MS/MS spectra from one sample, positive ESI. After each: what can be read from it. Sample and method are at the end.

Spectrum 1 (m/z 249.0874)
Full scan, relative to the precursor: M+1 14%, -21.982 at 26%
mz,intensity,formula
249.087,999,precursor
162.055,386,C9H8NO2+ loss of C3H5NO2
175.087,154,C10H11N2O+ loss of C2H2O3
134.060,139,C8H8NO+ loss of C4H5NO3
221.092,128,C11H13N2O3+ loss of CO
146.060,91,C9H8NO+ loss of C3H5NO3
203.082,64,C11H11N2O2+ loss of CH2O2
88.039,47,C3H6NO2+ loss of C9H7NO2
231.076,42,C12H11N2O3+ loss of H2O
185.071,39,C11H9N2O+ loss of CH2O2 + H2O
Interpretation: Likely formula C12H12N2O4 ([M+H]+, ion C12H13N2O4+). Confidence 0.71. RT = 6.6 min Energy setting: 30.
Ranked candidates for C12H12N2O4 [M+H]+: 0.43 2-formamido-3-(5-hydroxy-1H-indol-3-yl)propanoic acid, O=CNC(Cc1c[nH]c2ccc(O)cc12)C(=O)O; 0.57 not listed

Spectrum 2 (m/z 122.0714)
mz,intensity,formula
122.071,999,precursor
81.045,833,C4H5N2+ loss of C2H3N
80.049,56,C5H6N+ loss of CH2N2
54.034,49,C3H4N+ loss of C3H4N2
Interpretation: Ion formula C6H8N3+; adduct and structure open. Confidence 1.00. RT = 6.6 min Energy setting: 30.

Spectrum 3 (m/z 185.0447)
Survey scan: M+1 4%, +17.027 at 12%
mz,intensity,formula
185.045,999,precursor
167.034,630,C8H7O4+ loss of H2O
155.034,70,C7H7O4+ loss of CH2O
139.039,39,C7H7O3+ loss of CH2O2
109.029,37,C6H5O2+ loss of C2H4O3
96.081,37,
121.029,31,C7H5O2+ loss of CH2O2 + H2O
137.023,24,
Interpretation: Likely formula C8H8O5 ([M+H]+, ion C8H9O5+). Confidence 0.93. RT = 6.7 min Energy setting: 30.

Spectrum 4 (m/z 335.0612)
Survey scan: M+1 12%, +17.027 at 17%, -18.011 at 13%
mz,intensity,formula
127.039,999,C6H7O3+
109.029,668,C6H5O2+
81.034,580,C5H5O+
69.034,322,C4H5O+
85.029,278,C4H5O2+
97.029,232,C5H5O2+
99.044,223,C5H7O2+
87.008,199,C3H3O3+
231.050,154,C9H11O7+ loss of C3H4O4
213.040,126,C9H9O6+ loss of C3H6O5
Interpretation: Ion formula probably C12H15O11+. Confidence 0.75. RT = 6.7 min Energy setting: 30.

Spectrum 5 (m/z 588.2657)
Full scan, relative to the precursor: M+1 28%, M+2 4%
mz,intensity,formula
191.143,999,C13H19O+
85.065,179,C5H9O+
173.133,172,C13H17+
133.101,151,C10H13+
147.117,136,C11H15+
135.081,110,C9H11O+
121.101,104,C9H13+
107.086,92,C8H11+
127.039,83,C6H7O3+
71.049,55,C4H7O+
Interpretation: Ion formula probably C27H42NO13+. Confidence 0.80. RT = 6.7 min Energy setting: 30.

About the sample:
Species: Arabidopsis thaliana
Acquired on: Thermo Q Exactive HF hybrid Orbitrap
This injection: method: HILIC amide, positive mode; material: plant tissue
Study: Arabidopsis Nit1 knockout metabolomics
Repository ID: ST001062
